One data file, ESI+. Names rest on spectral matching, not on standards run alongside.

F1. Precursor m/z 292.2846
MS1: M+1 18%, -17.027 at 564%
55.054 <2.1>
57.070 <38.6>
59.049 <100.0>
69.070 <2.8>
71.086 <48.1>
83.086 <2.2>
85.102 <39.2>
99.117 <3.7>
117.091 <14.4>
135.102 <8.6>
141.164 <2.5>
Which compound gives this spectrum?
Likely formula C16H34O3 ([M+NH4]+, ion C16H38NO3+). Elutes at 16.9 min. Collision energy 35.
Peak assignments: 57.070 = C4H9+; 59.049 = C3H7O+; 71.086 = C5H11+; 85.102 = C6H13+; 117.091 = C6H13O2+; 135.102 = C6H15O3+

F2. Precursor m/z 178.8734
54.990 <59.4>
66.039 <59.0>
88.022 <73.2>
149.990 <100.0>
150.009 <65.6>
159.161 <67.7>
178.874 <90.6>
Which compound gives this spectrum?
No confident match or formula. Elutes at 16.9 min. Collision energy 35.

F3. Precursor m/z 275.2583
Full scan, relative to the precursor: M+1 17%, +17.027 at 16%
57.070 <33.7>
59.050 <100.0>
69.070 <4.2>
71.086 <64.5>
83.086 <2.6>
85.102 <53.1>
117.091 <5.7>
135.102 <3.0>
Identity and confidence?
Likely formula C16H34O3 ([M+H]+, ion C16H35O3+). Elutes at 17.0 min. Collision energy 35.
Peak assignments: 57.070 = C4H9+; 59.050 = C3H7O+; 69.070 = C5H9+; 71.086 = C5H11+; 85.102 = C6H13+; 117.091 = C6H13O2+
Structure candidates for C16H34O3 [M+H]+, most likely first: 0.11 1-(1-decoxypropan-2-yloxy)propan-2-ol, CCCCCCCCCCOCC(C)OCC(C)O; 0.08 CC(C)CCCC(C)CCOCC(C)OCC(C)O (in silico); 0.81 not listed

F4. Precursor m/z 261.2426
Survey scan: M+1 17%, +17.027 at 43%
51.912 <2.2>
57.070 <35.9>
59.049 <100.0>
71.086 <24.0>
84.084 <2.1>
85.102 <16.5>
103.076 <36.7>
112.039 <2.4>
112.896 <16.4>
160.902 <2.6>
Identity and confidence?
Likely formula C15H32O3 ([M+H]+, ion C15H33O3+). Class: Organooxygen compounds. Elutes at 17.0 min. Collision energy 35.
Peak assignments: 57.070 = C4H9+; 59.049 = C3H7O+; 71.086 = C5H11+; 85.102 = C6H13+; 103.076 = C5H11O2+
Structure candidates for C15H32O3 [M+H]+, most likely first: 0.45 1-[2-(2-methoxyethoxy)ethoxy]decane, CCCCCCCCCCOCCOCCOC; 0.55 not listed

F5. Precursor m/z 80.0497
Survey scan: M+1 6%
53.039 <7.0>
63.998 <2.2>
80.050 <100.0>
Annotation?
Composition C5H6N+; not identified further. Possibly formed in the source. Elutes at 17.0 min. Collision energy 35.
Peak assignments: 53.039 = C4H5+ (HCN lost); 80.050 = C5H6N+ (precursor)

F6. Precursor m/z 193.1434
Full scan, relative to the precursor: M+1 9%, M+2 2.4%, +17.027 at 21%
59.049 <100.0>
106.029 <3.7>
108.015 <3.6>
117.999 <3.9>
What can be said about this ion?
Composition C9H21O4+; not identified further. Elutes at 17.0 min. Collision energy 35.
Peak assignments: 59.049 = C3H7O+

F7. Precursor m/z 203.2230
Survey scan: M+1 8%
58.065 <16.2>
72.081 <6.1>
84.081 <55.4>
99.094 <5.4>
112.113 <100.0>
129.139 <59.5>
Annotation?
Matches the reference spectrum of Spermine. Formula C10H26N4, ion [M+H]+, structure C(CN)CNCCCCNCCCN. (Organonitrogen compounds). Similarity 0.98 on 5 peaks. Elutes at 17.0 min. Collision energy 35.
Peak assignments: 58.065 = C3H8N+; 72.081 = C4H10N+; 84.081 = C5H10N+; 129.139 = C7H17N2+ from *CCCCNCCCN

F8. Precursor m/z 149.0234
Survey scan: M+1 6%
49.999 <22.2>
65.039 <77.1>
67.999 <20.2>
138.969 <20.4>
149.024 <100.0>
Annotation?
Composition C8H5O3+; not identified further. Possibly formed in the source. Elutes at 17.0 min. Collision energy 35.
Peak assignments: 65.039 = C5H5+ (C3O3 lost); 149.024 = C8H5O3+ (precursor)

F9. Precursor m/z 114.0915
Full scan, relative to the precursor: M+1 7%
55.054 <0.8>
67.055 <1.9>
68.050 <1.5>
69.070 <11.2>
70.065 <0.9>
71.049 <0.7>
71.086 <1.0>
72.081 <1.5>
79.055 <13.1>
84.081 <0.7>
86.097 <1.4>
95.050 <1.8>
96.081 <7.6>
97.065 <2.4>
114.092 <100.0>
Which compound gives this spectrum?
Composition C6H12NO+; not identified further. Elutes at 17.0 min. Collision energy 35.
Peak assignments: 55.054 = C4H7+ (C2H5NO lost); 67.055 = C5H7+ (CH5NO lost); 68.050 = C4H6N+ (C2H6O lost); 69.070 = C5H9+ (CH3NO lost); 70.065 = C4H8N+ (C2H4O lost); 71.049 = C4H7O+ (C2H5N lost); 71.086 = C5H11+ (HNCO lost); 72.081 = C4H10N+ (C2H2O lost); 79.055 = C6H7+ (H2O + NH3 lost); 84.081 = C5H10N+ (CH2O lost); 86.097 = C5H12N+ (CO lost); 96.081 = C6H10N+ (H2O lost); 97.065 = C6H9O+ (NH3 lost); 114.092 = C6H12NO+ (precursor)

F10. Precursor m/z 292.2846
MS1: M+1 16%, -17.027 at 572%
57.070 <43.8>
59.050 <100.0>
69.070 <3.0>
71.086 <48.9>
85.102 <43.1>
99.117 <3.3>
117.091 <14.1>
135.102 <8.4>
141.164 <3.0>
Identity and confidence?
Likely formula C16H34O3 ([M+NH4]+, ion C16H38NO3+). Elutes at 17.0 min. Collision energy 35.
Peak assignments: 57.070 = C4H9+; 59.050 = C3H7O+; 71.086 = C5H11+; 85.102 = C6H13+; 117.091 = C6H13O2+; 135.102 = C6H15O3+

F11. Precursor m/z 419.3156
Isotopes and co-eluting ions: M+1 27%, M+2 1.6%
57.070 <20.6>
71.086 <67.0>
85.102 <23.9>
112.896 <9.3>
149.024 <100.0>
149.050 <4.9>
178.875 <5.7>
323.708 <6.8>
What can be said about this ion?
Level 4: C26H43O4+. Elutes at 17.0 min. Collision energy 35.
Peak assignments: 57.070 = C4H9+; 71.086 = C5H11+; 85.102 = C6H13+; 149.024 = C8H5O3+

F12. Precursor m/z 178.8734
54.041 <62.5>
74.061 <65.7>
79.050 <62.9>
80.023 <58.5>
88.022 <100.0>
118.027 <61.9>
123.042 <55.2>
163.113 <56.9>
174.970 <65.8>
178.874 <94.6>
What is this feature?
Not annotated. Elutes at 17.0 min. Collision energy 35.

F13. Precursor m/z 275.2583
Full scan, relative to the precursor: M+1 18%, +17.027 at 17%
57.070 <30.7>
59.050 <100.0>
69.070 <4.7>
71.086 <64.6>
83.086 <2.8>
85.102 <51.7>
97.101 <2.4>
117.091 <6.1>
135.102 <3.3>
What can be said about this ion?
Likely formula C16H34O3 ([M+H]+, ion C16H35O3+). Elutes at 17.0 min. Collision energy 35.
Peak assignments: 57.070 = C4H9+; 59.050 = C3H7O+; 69.070 = C5H9+; 71.086 = C5H11+; 85.102 = C6H13+; 117.091 = C6H13O2+
Structure candidates for C16H34O3 [M+H]+, most likely first: 0.11 1-(1-decoxypropan-2-yloxy)propan-2-ol, CCCCCCCCCCOCC(C)OCC(C)O; 0.08 CC(C)CCCC(C)CCOCC(C)OCC(C)O (in silico); 0.81 not listed

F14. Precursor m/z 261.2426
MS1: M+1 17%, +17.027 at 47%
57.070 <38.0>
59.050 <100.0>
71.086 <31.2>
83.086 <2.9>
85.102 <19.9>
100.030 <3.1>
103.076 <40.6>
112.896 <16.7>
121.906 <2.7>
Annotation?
Likely formula C15H32O3 ([M+H]+, ion C15H33O3+). Class: Organooxygen compounds. Elutes at 17.0 min. Collision energy 35.
Peak assignments: 57.070 = C4H9+; 59.050 = C3H7O+; 71.086 = C5H11+; 85.102 = C6H13+; 103.076 = C5H11O2+
Structure candidates for C15H32O3 [M+H]+, most likely first: 0.45 1-[2-(2-methoxyethoxy)ethoxy]decane, CCCCCCCCCCOCCOCCOC; 0.55 not listed

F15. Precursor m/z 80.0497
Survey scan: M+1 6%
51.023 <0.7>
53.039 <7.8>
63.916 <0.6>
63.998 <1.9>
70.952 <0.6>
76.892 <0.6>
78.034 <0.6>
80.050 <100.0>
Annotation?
Composition C5H6N+; not identified further. Possibly formed in the source. Elutes at 17.0 min. Collision energy 35.
Peak assignments: 51.023 = C4H3+ (CH3N lost); 53.039 = C4H5+ (HCN lost); 80.050 = C5H6N+ (precursor)

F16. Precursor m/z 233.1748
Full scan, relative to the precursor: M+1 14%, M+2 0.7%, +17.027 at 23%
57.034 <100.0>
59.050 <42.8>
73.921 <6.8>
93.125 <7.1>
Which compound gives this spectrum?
Composition C12H25O4+; not identified further. Elutes at 17.1 min. Collision energy 35.
Peak assignments: 57.034 = C3H5O+; 59.050 = C3H7O+

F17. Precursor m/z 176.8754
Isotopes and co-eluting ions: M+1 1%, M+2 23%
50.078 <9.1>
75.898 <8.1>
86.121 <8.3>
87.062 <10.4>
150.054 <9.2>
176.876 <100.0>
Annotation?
Unassigned. Elutes at 17.1 min. Collision energy 35.

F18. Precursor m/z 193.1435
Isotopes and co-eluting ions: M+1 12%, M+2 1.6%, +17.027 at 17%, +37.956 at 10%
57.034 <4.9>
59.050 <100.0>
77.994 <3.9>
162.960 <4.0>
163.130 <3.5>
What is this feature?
Composition C9H21O4+; not identified further. Elutes at 17.1 min. Collision energy 35.
Peak assignments: 57.034 = C3H5O+; 59.050 = C3H7O+
Structure candidates for C9H20O4 [M+H]+, most likely first: 0.30 2-[2-(2-hydroxypropoxy)propoxy]propan-1-ol, CC(O)COC(C)COC(C)CO; 0.10 3-[3-(3-hydroxypropoxy)propoxy]propan-1-ol, OCCCOCCCOCCCO; 0.03 CC(CO)OCCCOCCCO (in silico); 0.57 not listed

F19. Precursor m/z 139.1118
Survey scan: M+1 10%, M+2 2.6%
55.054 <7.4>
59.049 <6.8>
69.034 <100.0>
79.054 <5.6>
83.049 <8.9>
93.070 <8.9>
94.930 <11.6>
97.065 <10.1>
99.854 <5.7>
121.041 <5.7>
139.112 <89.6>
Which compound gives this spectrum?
Level 3: C9H14O | [M+H]+ | Isophorone or isomer | CC1=CC(=O)CC(C)(C)C1. Compound class: Organic oxygen compounds / Organooxygen compounds. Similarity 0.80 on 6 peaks. Elutes at 17.1 min. Collision energy 35.
Peak assignments: 55.054 = C4H7+ (C5H8O lost); 69.034 = C4H5O+ (C5H10 lost); 79.054 = C6H7+ (C3H8O lost); 83.049 = C5H7O+ (C4H8 lost); 93.070 = C7H9+ (C2H6O lost); 97.065 = C6H9O+ (C3H6 lost); 139.112 = C9H15O+ (precursor)

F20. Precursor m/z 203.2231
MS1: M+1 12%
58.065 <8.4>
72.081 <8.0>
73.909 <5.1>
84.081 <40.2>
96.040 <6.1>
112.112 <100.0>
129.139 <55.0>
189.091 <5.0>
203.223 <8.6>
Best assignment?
[M+H]+, C10H26N4, NCCCNCCCCNCCCN, Spermine [level 2]. Compound class: Organic nitrogen compounds > Organonitrogen compounds. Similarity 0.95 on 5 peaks. Elutes at 17.1 min. Collision energy 35.
Peak assignments: 58.065 = C3H8N+; 72.081 = C4H10N+; 84.081 = C5H10N+; 129.139 = C7H17N2+ from *CCCCNCCCN; 203.223 = C10H27N4+ (precursor)

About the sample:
Sample origin: Vibrio cholerae
MS platform: Thermo Fusion Orbitrap
Method: hilic pos
Strain: N16961 background
Material: bacterial cells
Genotype: wild type
Sample: sample source: Bacterial origin
Dataset: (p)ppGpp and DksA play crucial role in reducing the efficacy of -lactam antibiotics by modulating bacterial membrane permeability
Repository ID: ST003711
